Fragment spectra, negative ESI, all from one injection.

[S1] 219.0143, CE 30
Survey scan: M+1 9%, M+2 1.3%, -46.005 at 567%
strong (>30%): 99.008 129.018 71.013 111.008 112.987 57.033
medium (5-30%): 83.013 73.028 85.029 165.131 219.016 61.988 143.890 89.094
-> Ion formula C7H7O8-; adduct and structure open. Retention 323 s.
Assigned peaks: m/z 129.018 C5H5O4- loss of C2H2O4; m/z 112.987 C4HO4- loss of C3H6O4; m/z 111.008 C5H3O3- loss of C2H4O5; m/z 99.008 C4H3O3- loss of C3H4O5; m/z 85.029 C4H5O2- loss of C3H2O6; m/z 83.013 C4H3O2- loss of C3H4O6; m/z 73.028 C3H5O2- loss of C4H2O6; m/z 71.013 C3H3O2- loss of C4H4O6; m/z 57.033 C3H5O- loss of C4H2O7

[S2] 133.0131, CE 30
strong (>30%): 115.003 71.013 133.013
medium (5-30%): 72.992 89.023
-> Ion formula C4H5O5-; adduct and structure open. Retention 323 s.
Assigned peaks: m/z 133.013 C4H5O5- precursor; m/z 115.003 C4H3O4- loss of H2O; m/z 89.023 C3H5O3- loss of CO2; m/z 72.992 C2HO3- loss of C2H4O2; m/z 71.013 C3H3O2- loss of CH2O3

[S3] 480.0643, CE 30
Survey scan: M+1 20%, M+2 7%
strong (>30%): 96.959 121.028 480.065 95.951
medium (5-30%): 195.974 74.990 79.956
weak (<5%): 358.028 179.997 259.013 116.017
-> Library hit: Glucomalcomiin; C17H23NO11S2; [M-H]-; O=C(OCCCC(=NOS(=O)(=O)O)SC1OC(CO)C(O)C(O)C1O)c1ccccc1. Compound class: Organooxygen compounds. Retention 324 s.
Assigned peaks: m/z 480.065 C17H22NO11S2- precursor; m/z 195.974 C4H6NO4S2-; m/z 179.997 C4H6NO5S-; m/z 121.028 C7H5O2-; m/z 116.017 C4H6NOS-; m/z 96.959 HO4S- hydrogen sulfate; m/z 74.990 C2H3OS-

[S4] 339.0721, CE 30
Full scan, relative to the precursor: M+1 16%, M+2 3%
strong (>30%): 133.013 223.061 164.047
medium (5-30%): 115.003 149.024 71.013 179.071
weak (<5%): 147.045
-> Tentative: Sinapoyl malate (C15H16O9, [M-H]-), COc1cc(C=CC(=O)OC(CC(=O)O)C(=O)O)cc(OC)c1O, or a close isomer. Belongs to Phenylpropanoids and polyketides / Cinnamic acids and derivatives. Retention 325 s.
Assigned peaks: m/z 223.061 C11H11O5- loss of C4H4O4; m/z 179.071 C10H11O3- loss of C5H4O6; m/z 149.024 C8H5O3- loss of C7H10O6; m/z 147.045 C9H7O2- loss of C6H8O7; m/z 133.013 C4H5O5-; m/z 115.003 C4H3O4-; m/z 71.013 C3H3O2-

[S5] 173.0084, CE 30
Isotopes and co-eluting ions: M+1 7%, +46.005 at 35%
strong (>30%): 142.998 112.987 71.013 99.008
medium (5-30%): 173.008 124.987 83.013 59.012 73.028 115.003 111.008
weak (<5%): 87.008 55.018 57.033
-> C6H6O6, seen as [M-H]-. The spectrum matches Dehydroascorbic acid, O=C1OC(C(O)CO)C(=O)C1=O (MSI level 2). Retention 326 s.
Assigned peaks: m/z 173.008 C6H5O6- precursor; m/z 142.998 C5H3O5- loss of CH2O; m/z 115.003 C4H3O4- loss of C2H2O2; m/z 112.987 C4HO4- loss of C2H4O2; m/z 111.008 C5H3O3- loss of CH2O3; m/z 99.008 C4H3O3- loss of C2H2O3; m/z 87.008 C3H3O3- loss of C3H2O3; m/z 83.013 C4H3O2- loss of C2H2O4; m/z 73.028 C3H5O2- loss of C3O4; m/z 71.013 C3H3O2- loss of C3H2O4; m/z 59.012 C2H3O2- acetate or sugar cross-ring ion; m/z 57.033 C3H5O- loss of C3O5; m/z 55.018 C3H3O- loss of C3H2O5

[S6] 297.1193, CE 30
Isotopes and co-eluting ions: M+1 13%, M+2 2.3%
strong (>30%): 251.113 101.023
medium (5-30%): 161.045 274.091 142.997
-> Ion formula C11H21O9-; adduct and structure open. Retention 326 s.
Assigned peaks: m/z 251.113 C10H19O7- loss of CH2O2; m/z 161.045 C6H9O5- loss of C5H12O4; m/z 142.997 C5H3O5- loss of C6H18O4; m/z 101.023 C4H5O3- loss of C7H16O6

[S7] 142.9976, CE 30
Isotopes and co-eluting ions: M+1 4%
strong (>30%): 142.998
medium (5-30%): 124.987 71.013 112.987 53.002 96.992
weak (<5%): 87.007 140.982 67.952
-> Ion formula C5H3O5-; adduct and structure open. Retention 326 s.
Assigned peaks: m/z 142.998 C5H3O5- precursor; m/z 112.987 C4HO4- loss of CH2O; m/z 96.992 C4HO3- loss of CH2O2; m/z 87.007 C3H3O3- loss of C2O2; m/z 71.013 C3H3O2- loss of C2O3; m/z 53.002 C3HO- loss of C2H2O4

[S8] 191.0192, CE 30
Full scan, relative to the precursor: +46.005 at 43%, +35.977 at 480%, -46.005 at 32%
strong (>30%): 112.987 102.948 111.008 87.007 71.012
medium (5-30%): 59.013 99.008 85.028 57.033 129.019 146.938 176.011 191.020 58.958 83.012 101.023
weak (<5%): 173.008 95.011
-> Ion formula C6H7O7-; adduct and structure open. Retention 327 s.
Assigned peaks: m/z 191.020 C6H7O7- precursor; m/z 173.008 C6H5O6- loss of H2O; m/z 129.019 C5H5O4- loss of CH2O3; m/z 112.987 C4HO4- loss of C2H6O3; m/z 111.008 C5H3O3- loss of CH4O4; m/z 101.023 C4H5O3- loss of C2H2O4; m/z 99.008 C4H3O3- loss of C2H4O4; m/z 95.011 C5H3O2- loss of CH4O5; m/z 87.007 C3H3O3- loss of C3H4O4; m/z 85.028 C4H5O2- loss of C2H2O5; m/z 83.012 C4H3O2- loss of C2H4O5; m/z 71.012 C3H3O2- loss of C3H4O5; m/z 59.013 C2H3O2- loss of C4H4O5; m/z 57.033 C3H5O- loss of C3H2O6

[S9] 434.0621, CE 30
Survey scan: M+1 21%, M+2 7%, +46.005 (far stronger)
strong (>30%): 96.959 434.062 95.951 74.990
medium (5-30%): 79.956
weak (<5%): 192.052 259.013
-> Ion formula C13H24NO9S3-; adduct and structure open. Class: Organooxygen compounds. Retention 328 s.
Assigned peaks: m/z 434.062 C13H24NO9S3- precursor; m/z 96.959 HO4S-; m/z 74.990 C2H3OS-

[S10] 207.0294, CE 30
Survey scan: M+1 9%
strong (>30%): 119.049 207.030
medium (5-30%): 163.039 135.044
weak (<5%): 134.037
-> Likely formula C10H8O5 ([M-H]-, ion C10H7O5-). Retention 328 s.
Assigned peaks: m/z 207.030 C10H7O5- precursor; m/z 163.039 C9H7O3- loss of CO2; m/z 135.044 C8H7O2- loss of C2O3; m/z 119.049 C8H7O- loss of C2O4

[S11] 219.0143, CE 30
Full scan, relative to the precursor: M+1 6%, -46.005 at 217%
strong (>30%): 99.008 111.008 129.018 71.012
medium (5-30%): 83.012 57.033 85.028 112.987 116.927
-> Ion formula C7H7O8-; adduct and structure open. Retention 328 s.
Assigned peaks: m/z 129.018 C5H5O4- loss of C2H2O4; m/z 112.987 C4HO4- loss of C3H6O4; m/z 111.008 C5H3O3- loss of C2H4O5; m/z 99.008 C4H3O3- loss of C3H4O5; m/z 85.028 C4H5O2- loss of C3H2O6; m/z 83.012 C4H3O2- loss of C3H4O6; m/z 71.012 C3H3O2- loss of C4H4O6; m/z 57.033 C3H5O- loss of C4H2O7

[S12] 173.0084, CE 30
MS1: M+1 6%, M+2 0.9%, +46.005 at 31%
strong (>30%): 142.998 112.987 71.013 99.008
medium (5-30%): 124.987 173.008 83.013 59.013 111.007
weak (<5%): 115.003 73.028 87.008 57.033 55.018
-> Neutral formula C6H6O6 ([M-H]-); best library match Dehydroascorbic acid, SMILES C1(=O)C(=O)C(=O)OC1C(O)CO. Class: Lactones. Retention 329 s.
Assigned peaks: m/z 173.008 C6H5O6- precursor; m/z 142.998 C5H3O5- loss of CH2O; m/z 115.003 C4H3O4- loss of C2H2O2; m/z 112.987 C4HO4- loss of C2H4O2; m/z 111.007 C5H3O3- loss of CH2O3; m/z 99.008 C4H3O3- loss of C2H2O3; m/z 87.008 C3H3O3- loss of C3H2O3; m/z 83.013 C4H3O2- loss of C2H2O4; m/z 73.028 C3H5O2- loss of C3O4; m/z 71.013 C3H3O2- loss of C3H2O4; m/z 59.013 C2H3O2- acetate or sugar cross-ring ion; m/z 57.033 C3H5O- loss of C3O5; m/z 55.018 C3H3O- loss of C3H2O5

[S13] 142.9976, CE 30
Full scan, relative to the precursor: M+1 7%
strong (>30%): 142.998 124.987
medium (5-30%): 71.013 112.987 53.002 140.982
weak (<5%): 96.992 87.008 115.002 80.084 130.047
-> Ion formula C5H3O5-; adduct and structure open. Retention 330 s.
Assigned peaks: m/z 142.998 C5H3O5- precursor; m/z 115.002 C4H3O4- loss of CO; m/z 112.987 C4HO4- loss of CH2O; m/z 96.992 C4HO3- loss of CH2O2; m/z 87.008 C3H3O3- loss of C2O2; m/z 71.013 C3H3O2- loss of C2O3; m/z 53.002 C3HO- loss of C2H2O4

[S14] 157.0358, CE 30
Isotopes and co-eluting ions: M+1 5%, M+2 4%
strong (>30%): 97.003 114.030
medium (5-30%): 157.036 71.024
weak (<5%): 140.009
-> Allantoin, C4H6N4O3, [M-H]-, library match (level 2). SMILES N=C(O)NC1N=C(O)N=C1O The isomer allantonin (NC(=O)Nc1[nH]c(=O)[nH]c1O) fits about as well. (Organoheterocyclic compounds / Azoles). Retention 330 s.
Assigned peaks: m/z 157.036 C4H5N4O3- precursor; m/z 140.009 C4H2N3O3- loss of NH3; m/z 114.030 C3H4N3O2- loss of HNCO; m/z 97.003 C3HN2O2- loss of CH4N2O; m/z 71.024 C2H3N2O- loss of C2H2N2O2

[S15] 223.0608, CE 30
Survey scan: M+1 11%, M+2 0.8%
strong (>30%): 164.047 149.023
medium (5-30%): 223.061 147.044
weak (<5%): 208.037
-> C11H12O5, [M-H]-: Sinapic acid or an isomer (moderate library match). COc1cc(C=CC(=O)O)cc(OC)c1O. Retention 330 s.
Assigned peaks: m/z 223.061 C11H11O5- precursor; m/z 149.023 C8H5O3- loss of C3H6O2

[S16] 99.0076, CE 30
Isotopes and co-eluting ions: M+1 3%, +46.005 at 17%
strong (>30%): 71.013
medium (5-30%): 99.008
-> Ion formula C4H3O3-; adduct and structure open. Retention 330 s.
Assigned peaks: m/z 99.008 C4H3O3- precursor; m/z 71.013 C3H3O2- loss of CO

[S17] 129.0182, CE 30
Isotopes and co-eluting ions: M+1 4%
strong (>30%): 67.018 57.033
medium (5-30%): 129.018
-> Ion formula C5H5O4-; adduct and structure open. Retention 330 s.
Assigned peaks: m/z 129.018 C5H5O4- precursor; m/z 67.018 C4H3O- loss of CH2O3; m/z 57.033 C3H5O- loss of C2O3

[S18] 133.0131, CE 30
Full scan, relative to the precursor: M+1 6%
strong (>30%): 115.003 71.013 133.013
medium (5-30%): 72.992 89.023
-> Malic acid, C4H6O5, [M-H]-, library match (level 2). SMILES O=C(O)CC(O)C(=O)O. Retention 330 s.
Assigned peaks: m/z 133.013 C4H5O5- precursor; m/z 115.003 C4H3O4- loss of H2O; m/z 89.023 C3H5O3- loss of CO2; m/z 72.992 C2HO3- loss of C2H4O2; m/z 71.013 C3H3O2- loss of CH2O3

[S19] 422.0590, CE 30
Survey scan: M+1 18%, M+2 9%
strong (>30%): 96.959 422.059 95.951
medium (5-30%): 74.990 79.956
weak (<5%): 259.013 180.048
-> [M-H]- of C15H21NO9S2. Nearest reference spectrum Gluconasturtiin, C1(O)C(O)C(CO)OC(SC(CCc2ccccc2)=NOS(=O)(=O)O)C1O; the fit is partial, so an isomer is as likely. Retention 332 s.
Assigned peaks: m/z 422.059 C15H20NO9S2- precursor; m/z 96.959 HO4S-

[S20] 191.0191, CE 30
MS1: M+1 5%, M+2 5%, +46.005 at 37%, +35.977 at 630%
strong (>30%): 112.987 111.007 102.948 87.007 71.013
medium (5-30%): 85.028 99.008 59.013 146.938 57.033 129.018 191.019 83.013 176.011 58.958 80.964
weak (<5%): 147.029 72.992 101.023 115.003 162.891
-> Ion formula C6H7O7-; adduct and structure open. Retention 332 s.
Assigned peaks: m/z 191.019 C6H7O7- precursor; m/z 147.029 C5H7O5- loss of CO2; m/z 129.018 C5H5O4- loss of CH2O3; m/z 112.987 C4HO4- loss of C2H6O3; m/z 111.007 C5H3O3- loss of CH4O4; m/z 99.008 C4H3O3- loss of C2H4O4; m/z 87.007 C3H3O3- loss of C3H4O4; m/z 85.028 C4H5O2- loss of C2H2O5; m/z 83.013 C4H3O2- loss of C2H4O5; m/z 71.013 C3H3O2- loss of C3H4O5; m/z 59.013 C2H3O2- loss of C4H4O5; m/z 57.033 C3H5O- loss of C3H2O6

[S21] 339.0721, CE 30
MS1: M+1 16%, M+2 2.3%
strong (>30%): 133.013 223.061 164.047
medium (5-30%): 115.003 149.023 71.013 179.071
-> Tentative: Sinapoyl malate (C15H16O9, [M-H]-), c1c(C=CC(=O)OC(CC(=O)O)C(=O)O)cc(OC)c(O)c1OC, or a close isomer. Compound class: Cinnamic acids and derivatives. Retention 332 s.
Assigned peaks: m/z 223.061 C11H11O5- loss of C4H4O4; m/z 179.071 C10H11O3- loss of C5H4O6; m/z 149.023 C8H5O3- loss of C7H10O6; m/z 133.013 C4H5O5-; m/z 115.003 C4H3O4-; m/z 71.013 C3H3O2-

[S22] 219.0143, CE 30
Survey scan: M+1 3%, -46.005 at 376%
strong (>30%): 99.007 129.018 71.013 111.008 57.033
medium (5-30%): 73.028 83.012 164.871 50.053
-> Ion formula C7H7O8-; adduct and structure open. Retention 333 s.
Assigned peaks: m/z 129.018 C5H5O4- loss of C2H2O4; m/z 111.008 C5H3O3- loss of C2H4O5; m/z 99.007 C4H3O3- loss of C3H4O5; m/z 83.012 C4H3O2- loss of C3H4O6; m/z 73.028 C3H5O2- loss of C4H2O6; m/z 71.013 C3H3O2- loss of C4H4O6; m/z 57.033 C3H5O- loss of C4H2O7

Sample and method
Sample origin: Arabidopsis thaliana
MS platform: Thermo Q Exactive HF hybrid Orbitrap
Sample: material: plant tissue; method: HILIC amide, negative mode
Data set: Arabidopsis Nit1 knockout metabolomics
Repository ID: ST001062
